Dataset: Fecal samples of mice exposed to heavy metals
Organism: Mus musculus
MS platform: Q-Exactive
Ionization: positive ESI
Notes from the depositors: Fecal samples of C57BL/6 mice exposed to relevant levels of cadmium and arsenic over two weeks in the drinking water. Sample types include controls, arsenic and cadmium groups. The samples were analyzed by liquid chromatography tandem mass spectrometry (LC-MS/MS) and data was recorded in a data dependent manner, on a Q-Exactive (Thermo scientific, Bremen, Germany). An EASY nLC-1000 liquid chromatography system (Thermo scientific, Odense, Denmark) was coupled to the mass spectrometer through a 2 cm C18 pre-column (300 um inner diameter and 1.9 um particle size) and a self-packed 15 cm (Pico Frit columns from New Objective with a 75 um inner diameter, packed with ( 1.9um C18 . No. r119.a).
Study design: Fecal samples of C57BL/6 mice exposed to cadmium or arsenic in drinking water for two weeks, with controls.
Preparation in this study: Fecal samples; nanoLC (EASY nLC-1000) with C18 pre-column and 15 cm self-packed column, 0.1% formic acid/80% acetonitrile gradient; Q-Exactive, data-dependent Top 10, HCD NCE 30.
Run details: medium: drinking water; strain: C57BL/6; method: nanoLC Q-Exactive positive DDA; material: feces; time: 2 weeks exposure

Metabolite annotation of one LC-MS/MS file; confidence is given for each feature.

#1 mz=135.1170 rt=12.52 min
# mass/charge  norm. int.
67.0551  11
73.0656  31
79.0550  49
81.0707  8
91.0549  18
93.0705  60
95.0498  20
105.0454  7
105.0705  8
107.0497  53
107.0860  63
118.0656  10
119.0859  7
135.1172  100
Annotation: The ion is C10H15+. Confidence 1.00.
Annotated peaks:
- 135.1172 = C10H15+ precursor
- 119.0859 = C9H11+
- 107.0860 = C8H11+
- 105.0705 = C8H9+
- 93.0705 = C7H9+
- 91.0549 = C7H7+
- 81.0707 = C6H9+
- 79.0550 = C6H7+
- 67.0551 = C5H7+

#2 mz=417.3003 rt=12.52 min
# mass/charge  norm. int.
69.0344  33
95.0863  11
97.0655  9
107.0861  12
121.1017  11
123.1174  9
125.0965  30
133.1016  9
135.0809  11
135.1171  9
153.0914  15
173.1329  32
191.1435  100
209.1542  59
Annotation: The ion is C26H41O4+. Confidence 1.00.
Annotated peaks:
- 209.1542 = C13H21O2+
- 191.1435 = C13H19O+
- 173.1329 = C13H17+
- 153.0914 = C9H13O2+
- 135.1171 = C10H15+
- 135.0809 = C9H11O+
- 133.1016 = C10H13+
- 125.0965 = C8H13O+
- 123.1174 = C9H15+
- 121.1017 = C9H13+
- 107.0861 = C8H11+
- 97.0655 = C6H9O+
- 95.0863 = C7H11+
- 69.0344 = C4H5O+

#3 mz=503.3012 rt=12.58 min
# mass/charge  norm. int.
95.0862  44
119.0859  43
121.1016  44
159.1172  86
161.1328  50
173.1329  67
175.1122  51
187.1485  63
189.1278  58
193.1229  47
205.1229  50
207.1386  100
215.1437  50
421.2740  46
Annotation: C29H43O7+; most likely C29H42O7 as [M+H]+. No structure assigned. Confidence 0.85.
Annotated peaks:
- 421.2740 = C28H37O3+
- 215.1437 = C15H19O+
- 207.1386 = C13H19O2+
- 205.1229 = C13H17O2+
- 193.1229 = C12H17O2+
- 189.1278 = C13H17O+
- 187.1485 = C14H19+
- 175.1122 = C12H15O+
- 173.1329 = C13H17+
- 161.1328 = C12H17+
- 159.1172 = C12H15+
- 121.1016 = C9H13+
- 119.0859 = C9H11+
- 95.0862 = C7H11+

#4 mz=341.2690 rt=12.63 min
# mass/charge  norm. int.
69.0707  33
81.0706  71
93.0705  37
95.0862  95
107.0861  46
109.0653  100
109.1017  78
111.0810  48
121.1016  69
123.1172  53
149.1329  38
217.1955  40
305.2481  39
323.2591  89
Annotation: Level 3: related to FA 20:2, with +O2 (+31.9898 Da). Formula C20H36O4, [M+H]+. The link is tentative.
Annotated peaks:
- 323.2591 = C20H35O3+
- 305.2481 = C20H33O2+
- 149.1329 = C11H17+
- 123.1172 = C9H15+
- 121.1016 = C9H13+
- 111.0810 = C7H11O+
- 109.1017 = C8H13+
- 109.0653 = C7H9O+
- 107.0861 = C8H11+
- 95.0862 = C7H11+
- 93.0705 = C7H9+
- 81.0706 = C6H9+

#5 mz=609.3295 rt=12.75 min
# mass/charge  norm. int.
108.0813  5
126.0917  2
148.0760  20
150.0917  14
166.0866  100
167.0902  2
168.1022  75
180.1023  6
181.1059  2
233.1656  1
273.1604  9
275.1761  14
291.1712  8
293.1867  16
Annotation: The ion is C33H45N4O7+. Class: Tetrapyrroles and derivatives. Confidence 0.96.
Annotated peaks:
- 293.1867 = C16H25N2O3+
- 291.1712 = C16H23N2O3+
- 275.1761 = C16H23N2O2+
- 273.1604 = C16H21N2O2+
- 180.1023 = C10H14NO2+
- 168.1022 = C9H14NO2+
- 166.0866 = C9H12NO2+
- 150.0917 = C9H12NO+
- 148.0760 = C9H10NO+
- 108.0813 = C7H10N+

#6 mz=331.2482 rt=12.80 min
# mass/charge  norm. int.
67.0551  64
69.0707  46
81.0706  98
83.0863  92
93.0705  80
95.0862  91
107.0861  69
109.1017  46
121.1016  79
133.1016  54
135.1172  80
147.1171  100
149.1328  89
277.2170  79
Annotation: Level 3: related to FA 18:2;O, with +H2O2 (+34.0055 Da). That gives C18H34O5 ([M+H]+). Treat the relationship as a lead only.
Annotated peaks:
- 277.2170 = C18H29O2+
- 149.1328 = C11H17+
- 147.1171 = C11H15+
- 135.1172 = C10H15+
- 133.1016 = C10H13+
- 121.1016 = C9H13+
- 109.1017 = C8H13+
- 107.0861 = C8H11+
- 95.0862 = C7H11+
- 93.0705 = C7H9+
- 83.0863 = C6H11+
- 81.0706 = C6H9+
- 69.0707 = C5H9+
- 67.0551 = C5H7+

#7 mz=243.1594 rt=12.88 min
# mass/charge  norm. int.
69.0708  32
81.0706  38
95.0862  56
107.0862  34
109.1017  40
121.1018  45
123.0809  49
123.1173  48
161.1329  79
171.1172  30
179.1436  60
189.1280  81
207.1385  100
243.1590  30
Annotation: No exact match. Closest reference: Nephromopsic acid, CCCCCCCCCCCCCC1OC(=O)C(C)C1C(=O)O ([M+H]+ 327.2530), shifted by -84.0939 (-C6H12). That gives C13H22O4 ([M+H]+). Treat the relationship as a lead only.
Annotated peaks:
- 243.1590 = C13H23O4+ precursor
- 207.1385 = C13H19O2+
- 189.1280 = C13H17O+
- 179.1436 = C12H19O+
- 161.1329 = C12H17+
- 123.1173 = C9H15+
- 123.0809 = C8H11O+
- 121.1018 = C9H13+
- 109.1017 = C8H13+
- 107.0862 = C8H11+
- 95.0862 = C7H11+
- 81.0706 = C6H9+
- 69.0708 = C5H9+

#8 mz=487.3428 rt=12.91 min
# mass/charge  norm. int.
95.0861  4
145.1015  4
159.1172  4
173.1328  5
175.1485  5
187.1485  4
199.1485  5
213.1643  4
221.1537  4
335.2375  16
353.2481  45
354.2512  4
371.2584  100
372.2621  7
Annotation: C30H47O5+; most likely C30H46O5 as [M+H]+. No structure assigned. Confidence 0.72.
Annotated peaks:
- 371.2584 = C24H35O3+
- 353.2481 = C24H33O2+
- 213.1643 = C16H21+
- 199.1485 = C15H19+
- 175.1485 = C13H19+
- 173.1328 = C13H17+
- 159.1172 = C12H15+
- 95.0861 = C7H11+

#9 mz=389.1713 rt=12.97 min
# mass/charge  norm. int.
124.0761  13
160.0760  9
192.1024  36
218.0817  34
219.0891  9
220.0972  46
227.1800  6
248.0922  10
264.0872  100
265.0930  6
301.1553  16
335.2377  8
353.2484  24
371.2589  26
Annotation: C20H25N2O6+; most likely C20H24N2O6 as [M+H]+. No structure assigned. Confidence 0.75.
Annotated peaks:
- 301.1553 = C17H21N2O3+
- 264.0872 = C13H14NO5+
- 248.0922 = C13H14NO4+
- 227.1800 = C17H23+
- 220.0972 = C12H14NO3+
- 218.0817 = C12H12NO3+
- 192.1024 = C11H14NO2+
- 160.0760 = C10H10NO+
- 124.0761 = C7H10NO+

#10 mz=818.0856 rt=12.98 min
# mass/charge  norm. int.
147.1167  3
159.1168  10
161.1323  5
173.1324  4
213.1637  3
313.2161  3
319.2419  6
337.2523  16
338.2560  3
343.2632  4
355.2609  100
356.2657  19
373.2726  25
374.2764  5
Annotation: No annotation.

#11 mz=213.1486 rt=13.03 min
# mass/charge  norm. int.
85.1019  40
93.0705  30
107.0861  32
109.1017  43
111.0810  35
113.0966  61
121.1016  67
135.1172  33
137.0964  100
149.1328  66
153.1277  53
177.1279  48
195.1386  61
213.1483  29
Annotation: Level 3: related to the [M+H-H2O]+ ion of 12-Hydroxy lauric acid, O=C(O)CCCCCCCCCCCO, with +O -H2 (+13.9793 Da). That gives C12H21O3+. The scaffold is a hypothesis.
Annotated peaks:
- 213.1483 = C12H21O3+ precursor
- 195.1386 = C12H19O2+
- 177.1279 = C12H17O+
- 153.1277 = C10H17O+
- 137.0964 = C9H13O+
- 135.1172 = C10H15+
- 121.1016 = C9H13+
- 113.0966 = C7H13O+
- 111.0810 = C7H11O+
- 109.1017 = C8H13+
- 107.0861 = C8H11+
- 93.0705 = C7H9+
- 85.1019 = C6H13+

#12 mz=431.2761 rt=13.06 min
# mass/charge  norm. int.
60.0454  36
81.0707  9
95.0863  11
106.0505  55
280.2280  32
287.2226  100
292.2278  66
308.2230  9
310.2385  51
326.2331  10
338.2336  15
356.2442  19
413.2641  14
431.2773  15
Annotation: C21H39N2O7+; most likely C21H38N2O7 as [M+H]+. No structure assigned. Class: Carboxylic acids and derivatives. Confidence 0.99.
Annotated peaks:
- 431.2773 = C21H39N2O7+ precursor
- 356.2442 = C19H34NO5+
- 338.2336 = C19H32NO4+
- 326.2331 = C18H32NO4+
- 310.2385 = C18H32NO3+
- 308.2230 = C18H30NO3+
- 292.2278 = C18H30NO2+
- 287.2226 = C16H31O4+
- 280.2280 = C17H30NO2+
- 106.0505 = C3H8NO3+
- 95.0863 = C7H11+
- 81.0707 = C6H9+
- 60.0454 = C2H6NO+
Chance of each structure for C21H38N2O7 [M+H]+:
- O=C(O)CNC(=O)CCCCCCCCCCCCCCC(=O)NC(CO)C(=O)O (in silico), p=0.05
- O=C(O)CCCCCCCCCCCCCCC(=O)NC(CO)C(=O)NCC(=O)O (in silico), p=0.05
- other, p=0.90

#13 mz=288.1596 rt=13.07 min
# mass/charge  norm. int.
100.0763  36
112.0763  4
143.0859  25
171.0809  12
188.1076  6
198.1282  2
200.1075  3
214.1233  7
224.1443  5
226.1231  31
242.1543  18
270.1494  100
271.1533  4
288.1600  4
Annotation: The ion is C17H22NO3+. Confidence 1.00.
Annotated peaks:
- 288.1600 = C17H22NO3+ precursor
- 270.1494 = C17H20NO2+
- 242.1543 = C16H20NO+
- 226.1231 = C15H16NO+
- 224.1443 = C16H18N+
- 214.1233 = C14H16NO+
- 188.1076 = C12H14NO+
- 171.0809 = C12H11O+
- 143.0859 = C11H11+
- 100.0763 = C5H10NO+

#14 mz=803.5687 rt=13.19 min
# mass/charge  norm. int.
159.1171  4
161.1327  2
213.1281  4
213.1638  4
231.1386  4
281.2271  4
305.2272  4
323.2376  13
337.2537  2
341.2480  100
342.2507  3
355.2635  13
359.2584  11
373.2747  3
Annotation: No annotation.

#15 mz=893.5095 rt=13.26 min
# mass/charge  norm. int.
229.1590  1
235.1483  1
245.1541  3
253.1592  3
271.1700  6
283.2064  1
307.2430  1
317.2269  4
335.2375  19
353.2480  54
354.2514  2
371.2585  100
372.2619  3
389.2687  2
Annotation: No annotation.

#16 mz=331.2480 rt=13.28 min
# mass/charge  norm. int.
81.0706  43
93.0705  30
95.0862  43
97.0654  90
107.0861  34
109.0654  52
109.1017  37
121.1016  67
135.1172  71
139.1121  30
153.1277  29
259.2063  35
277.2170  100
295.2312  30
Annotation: C18H35O5+; most likely C18H34O5 as [M+H]+. No structure assigned. Confidence 0.93.
Annotated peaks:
- 277.2170 = C18H29O2+
- 259.2063 = C18H27O+
- 153.1277 = C10H17O+
- 139.1121 = C9H15O+
- 135.1172 = C10H15+
- 121.1016 = C9H13+
- 109.1017 = C8H13+
- 109.0654 = C7H9O+
- 107.0861 = C8H11+
- 97.0654 = C6H9O+
- 95.0862 = C7H11+
- 93.0705 = C7H9+
- 81.0706 = C6H9+

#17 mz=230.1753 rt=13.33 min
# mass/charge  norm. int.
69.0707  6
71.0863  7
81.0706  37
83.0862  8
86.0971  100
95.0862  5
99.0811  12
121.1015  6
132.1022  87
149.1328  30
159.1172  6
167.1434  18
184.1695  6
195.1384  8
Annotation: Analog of FA 10:1 amide of leucine; mass difference -54.0470, -C4H6. So [M+H]+ of C12H23NO3. The scaffold is a hypothesis.
Annotated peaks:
- 184.1695 = C11H22NO+
- 132.1022 = C6H14NO2+
- 99.0811 = C6H11O+
- 95.0862 = C7H11+
- 86.0971 = C5H12N+
- 83.0862 = C6H11+
- 81.0706 = C6H9+
- 69.0707 = C5H9+

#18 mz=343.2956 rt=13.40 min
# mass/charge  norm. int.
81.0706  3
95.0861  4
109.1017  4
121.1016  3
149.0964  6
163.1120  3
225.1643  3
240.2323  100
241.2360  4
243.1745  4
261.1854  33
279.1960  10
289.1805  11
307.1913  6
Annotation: The ion is C19H39N2O3+. Class: Carboxylic acids and derivatives. Confidence 1.00.
Annotated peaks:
- 240.2323 = C15H30NO+
- 149.0964 = C10H13O+
- 95.0861 = C7H11+

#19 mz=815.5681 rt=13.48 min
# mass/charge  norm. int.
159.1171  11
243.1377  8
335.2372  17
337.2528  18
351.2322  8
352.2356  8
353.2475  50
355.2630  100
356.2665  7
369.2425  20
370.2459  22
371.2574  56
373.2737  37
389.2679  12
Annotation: Unknown.

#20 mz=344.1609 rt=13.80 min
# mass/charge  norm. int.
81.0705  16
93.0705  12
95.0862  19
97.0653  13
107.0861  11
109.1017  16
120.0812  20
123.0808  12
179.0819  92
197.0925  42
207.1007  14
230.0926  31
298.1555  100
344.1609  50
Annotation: C18H22N3O4+; most likely C18H21N3O4 as [M+H]+. No structure assigned. Class: Carboxylic acids and derivatives. Confidence 0.97.
Annotated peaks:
- 344.1609 = C18H22N3O4+ precursor
- 298.1555 = C17H20N3O2+
- 230.0926 = C12H12N3O2+
- 207.1007 = C10H13N3O2+•
- 197.0925 = C9H13N2O3+
- 179.0819 = C9H11N2O2+
- 123.0808 = C8H11O+
- 120.0812 = C8H10N+
- 109.1017 = C8H13+
- 107.0861 = C8H11+
- 97.0653 = C6H9O+
- 95.0862 = C7H11+
- 93.0705 = C7H9+
- 81.0705 = C6H9+

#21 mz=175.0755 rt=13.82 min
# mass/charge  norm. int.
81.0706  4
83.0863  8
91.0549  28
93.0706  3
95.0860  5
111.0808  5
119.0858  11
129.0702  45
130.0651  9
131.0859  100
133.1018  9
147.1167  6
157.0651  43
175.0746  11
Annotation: The ion is C11H11O2+. Confidence 1.00.
Annotated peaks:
- 175.0746 = C11H11O2+ precursor
- 157.0651 = C11H9O+
- 131.0859 = C10H11+
- 129.0702 = C10H9+
- 119.0858 = C9H11+
- 91.0549 = C7H7+

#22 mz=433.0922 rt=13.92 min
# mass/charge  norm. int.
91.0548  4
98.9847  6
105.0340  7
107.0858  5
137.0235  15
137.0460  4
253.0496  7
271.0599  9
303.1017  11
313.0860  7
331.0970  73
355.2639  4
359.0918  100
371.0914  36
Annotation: C24H17O8+; most likely C24H16O8 as [M+H]+. No structure assigned. Confidence 0.98.
Annotated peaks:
- 371.0914 = C23H15O5+
- 359.0918 = C22H15O5+
- 331.0970 = C21H15O4+
- 313.0860 = C21H13O3+
- 303.1017 = C20H15O3+
- 253.0496 = C15H9O4+
- 137.0235 = C7H5O3+
- 105.0340 = C7H5O+
- 91.0548 = C7H7+

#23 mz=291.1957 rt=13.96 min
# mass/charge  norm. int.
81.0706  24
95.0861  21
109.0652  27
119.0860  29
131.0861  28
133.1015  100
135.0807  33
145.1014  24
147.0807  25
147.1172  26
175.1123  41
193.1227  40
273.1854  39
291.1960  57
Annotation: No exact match. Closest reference: FA 18:4;O ([M+H-H2O]+ 275.2006), shifted by +15.9949 (+O). That gives C18H27O3+. The link is tentative.
Annotated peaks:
- 291.1960 = C18H27O3+ precursor
- 273.1854 = C18H25O2+
- 175.1123 = C12H15O+
- 147.1172 = C11H15+
- 147.0807 = C10H11O+
- 145.1014 = C11H13+
- 135.0807 = C9H11O+
- 133.1015 = C10H13+
- 131.0861 = C10H11+
- 119.0860 = C9H11+
- 109.0652 = C7H9O+
- 95.0861 = C7H11+
- 81.0706 = C6H9+

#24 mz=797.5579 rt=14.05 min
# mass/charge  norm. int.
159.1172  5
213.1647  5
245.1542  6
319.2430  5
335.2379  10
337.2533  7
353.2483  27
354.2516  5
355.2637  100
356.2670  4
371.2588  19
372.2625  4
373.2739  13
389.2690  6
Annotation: Unknown.

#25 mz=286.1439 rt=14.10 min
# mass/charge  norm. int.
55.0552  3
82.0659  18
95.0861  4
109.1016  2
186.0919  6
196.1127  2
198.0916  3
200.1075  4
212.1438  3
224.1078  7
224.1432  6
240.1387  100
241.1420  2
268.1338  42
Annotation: C17H20NO3+; most likely C17H19NO3 as [M+H]+. No structure assigned. Confidence 0.85.
Annotated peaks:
- 268.1338 = C17H18NO2+
- 240.1387 = C16H18NO+
- 224.1432 = C16H18N+
- 224.1078 = C15H14NO+
- 200.1075 = C13H14NO+
- 186.0919 = C12H12NO+
- 82.0659 = C5H8N+

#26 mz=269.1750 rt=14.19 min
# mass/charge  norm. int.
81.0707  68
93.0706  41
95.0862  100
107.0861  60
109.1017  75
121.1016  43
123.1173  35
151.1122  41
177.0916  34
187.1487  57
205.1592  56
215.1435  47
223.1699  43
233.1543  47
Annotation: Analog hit: Nephrosteranic acid | CCCCCCCCCCCC1OC(=O)C(C)C1C(=O)O | [M+H]+ | delta -30.0470 | -C2H6. So [M+H]+ of C15H24O4. The formula is firmer than the structure.
Annotated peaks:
- 233.1543 = C15H21O2+
- 205.1592 = C14H21O+
- 187.1487 = C14H19+
- 151.1122 = C10H15O+
- 123.1173 = C9H15+
- 121.1016 = C9H13+
- 109.1017 = C8H13+
- 107.0861 = C8H11+
- 95.0862 = C7H11+
- 93.0706 = C7H9+
- 81.0707 = C6H9+

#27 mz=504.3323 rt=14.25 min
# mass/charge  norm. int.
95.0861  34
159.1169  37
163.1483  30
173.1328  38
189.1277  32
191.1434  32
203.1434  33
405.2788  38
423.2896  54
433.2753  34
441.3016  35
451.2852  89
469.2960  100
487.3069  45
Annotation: The ion is C29H46NO6+. Confidence 0.99.
Annotated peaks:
- 487.3069 = C29H43O6+
- 469.2960 = C29H41O5+
- 451.2852 = C29H39O4+
- 441.3016 = C28H41O4+
- 433.2753 = C29H37O3+
- 423.2896 = C28H39O3+
- 405.2788 = C28H37O2+
- 203.1434 = C14H19O+
- 191.1434 = C13H19O+
- 189.1277 = C13H17O+
- 173.1328 = C13H17+
- 163.1483 = C12H19+
- 159.1169 = C12H15+
- 95.0861 = C7H11+

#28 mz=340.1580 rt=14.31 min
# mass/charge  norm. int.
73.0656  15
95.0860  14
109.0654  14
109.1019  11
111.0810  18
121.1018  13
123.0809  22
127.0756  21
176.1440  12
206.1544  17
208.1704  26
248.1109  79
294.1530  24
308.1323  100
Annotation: C17H26NO4S+; most likely C17H25NO4S as [M+H]+. No structure assigned. Class: Benzene and substituted derivatives. Confidence 0.99.
Annotated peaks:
- 308.1323 = C16H22NO3S+
- 294.1530 = C16H24NO2S+
- 248.1109 = C14H18NOS+
- 208.1704 = C13H22NO+
- 206.1544 = C13H20NO+
- 176.1440 = C12H18N+
- 127.0756 = C7H11O2+
- 123.0809 = C8H11O+
- 121.1018 = C9H13+
- 111.0810 = C7H11O+
- 109.1019 = C8H13+
- 109.0654 = C7H9O+
- 95.0860 = C7H11+
- 73.0656 = C4H9O+
Chance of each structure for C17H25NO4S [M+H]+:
- CCc1cccc(C)c1N(C(=O)CSCC(=O)O)C(C)COC (in silico), p=0.24
- other, p=0.76

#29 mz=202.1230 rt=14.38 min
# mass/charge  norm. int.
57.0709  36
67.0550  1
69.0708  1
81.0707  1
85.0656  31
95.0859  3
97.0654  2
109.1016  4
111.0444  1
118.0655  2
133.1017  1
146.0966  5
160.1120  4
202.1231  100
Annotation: C13H16NO+; most likely C13H15NO as [M+H]+. No structure assigned. Confidence 0.97.
Annotated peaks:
- 202.1231 = C13H16NO+ precursor
- 160.1120 = C11H14N+
- 146.0966 = C10H12N+
- 118.0655 = C8H8N+
- 109.1016 = C8H13+
- 97.0654 = C6H9O+
- 95.0859 = C7H11+
- 85.0656 = C5H9O+
- 81.0707 = C6H9+
- 57.0709 = C4H9+

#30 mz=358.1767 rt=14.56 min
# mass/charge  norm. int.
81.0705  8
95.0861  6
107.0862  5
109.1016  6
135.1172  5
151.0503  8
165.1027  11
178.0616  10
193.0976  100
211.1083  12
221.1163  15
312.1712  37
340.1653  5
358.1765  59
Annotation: C19H24N3O4+; most likely C19H23N3O4 as [M+H]+. No structure assigned. Class: Carboxylic acids and derivatives. Confidence 0.86.
Annotated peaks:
- 358.1765 = C19H24N3O4+ precursor
- 312.1712 = C18H22N3O2+
- 221.1163 = C11H15N3O2+•
- 211.1083 = C10H15N2O3+
- 193.0976 = C10H13N2O2+
- 178.0616 = C8H8N3O2+
- 165.1027 = C9H13N2O+
- 151.0503 = C7H7N2O2+
- 135.1172 = C10H15+
- 109.1016 = C8H13+
- 107.0862 = C8H11+
- 95.0861 = C7H11+
- 81.0705 = C6H9+
